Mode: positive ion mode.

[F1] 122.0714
51.9200 4
81.0455 100 C4H5N2+ (loss of C2H3N)
84.9600 49
95.0499 10
102.9712 29
105.0458 6 C6H5N2+ (loss of NH3)
122.0723 31 precursor
ID: The ion is C6H8N3+. Estimated probability 0.96. RT = 0.8 min

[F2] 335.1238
122.0602 24 C7H8NO+
150.0552 40 C8H8NO2+ (loss of C8H11NO4)
243.1128 9 C14H15N2O2+ (loss of C2H4O4)
245.1285 15 C14H17N2O2+ (loss of C2H2O4)
271.1081 15 C15H15N2O3+ (loss of CH2O2 + H2O)
273.1237 100 C15H17N2O3+ (loss of CH2O3)
289.1184 35 C15H17N2O4+ (loss of CH2O2)
291.1342 13 C15H19N2O4+ (loss of CO2)
317.1136 68 C16H17N2O5+ (loss of H2O)
335.1240 44 precursor
ID: The ion is C16H19N2O6+. Estimated probability 1.00. RT = 0.8 min

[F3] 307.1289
112.0759 9 C6H10NO+ (loss of C9H9NO4)
140.0708 11 C7H10NO2+ (loss of C8H9NO3)
150.0551 66 C8H8NO2+ (loss of C7H11NO3)
151.0631 18 C8H9NO2+•
215.1181 17 C13H15N2O+ (loss of C2H4O4)
233.1285 8 C13H17N2O2+ (loss of C2H2O3)
243.1130 47 C14H15N2O2+ (loss of CH2O2 + H2O)
261.1235 59 C14H17N2O3+ (loss of CH2O2)
289.1185 100 C15H17N2O4+ (loss of H2O)
307.1292 9 precursor
ID: Likely formula C15H18N2O5 ([M+H]+, ion C15H19N2O5+). Estimated probability 0.92. RT = 0.9 min

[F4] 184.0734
98.9845 31 H4O4P+ (loss of C5H11N)
104.1072 6 C5H14NO+ (loss of HPO3)
125.0002 100 C2H6O4P+ (loss of C3H9N)
184.0735 12 precursor
ID: The ion is C5H15NO4P+. Estimated probability 1.00. RT = 0.6 min

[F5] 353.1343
228.1020 14 C14H14NO2+ (loss of C2H7NO5)
256.0969 30 C15H14NO3+ (loss of CH7NO4)
271.1078 12 C15H15N2O3+ (loss of CH6O4)
289.1185 56 C15H17N2O4+ (loss of CH2O2 + H2O)
290.1027 27 C15H16NO5+ (loss of CH5NO2)
317.1136 15 C16H17N2O5+ (loss of 2 H2O)
318.0983 11 C16H16NO6+ (loss of H2O + NH3)
335.1241 43 C16H19N2O6+ (loss of H2O)
336.1080 100 C16H18NO7+ (loss of NH3)
353.1344 23 precursor
ID: The ion is C16H21N2O7+. Estimated probability 0.99. RT = 0.8 min

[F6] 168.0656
81.0342 5 C5H5O+ (loss of C3H5NO2)
83.0495 9 C5H7O+ (loss of C3H3NO2)
95.0494 17 C6H7O+ (loss of C2H3NO2)
109.0286 28 C6H5O2+ (loss of C2H5NO)
111.0449 5 C6H7O2+ (loss of C2H3NO)
123.0442 23 C7H7O2+ (loss of CH3NO)
139.0392 33 C7H7O3+ (loss of CH3N)
151.0392 100 C8H7O3+ (loss of NH3)
ID: The ion is C8H10NO3+. Estimated probability 1.00. RT = 1.7 min

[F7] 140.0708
79.0549 6 C6H7+ (loss of CH3NO2)
94.0654 100 C6H8N+ (loss of CH2O2)
95.0494 14 C6H7O+ (loss of CH3NO)
95.0738 4
96.0817 4 C6H10N+ (loss of CO2)
105.0456 3
122.0602 23 C7H8NO+ (loss of H2O)
140.0708 5 precursor
ID: Likely formula C7H9NO2 ([M+H]+, ion C7H10NO2+). Estimated probability 0.82. RT = 0.8 min

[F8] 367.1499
122.0609 5 C7H8NO+
228.1036 18
256.0971 62 C15H14NO3+ (loss of C2H9NO4)
271.1101 17
289.1185 100 C15H17N2O4+ (loss of C2H6O3)
299.1061 14
317.1153 15
318.0997 7
335.1241 68 C16H19N2O6+ (loss of CH4O)
350.1263 8
ID: The ion is C17H23N2O7+. Estimated probability 0.98. RT = 2.0 min

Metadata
Acquired on: Thermo Fusion
Run type: standard
Material: metabolite standards
Study: THSTI Mass Spectral Library for Metabolomics
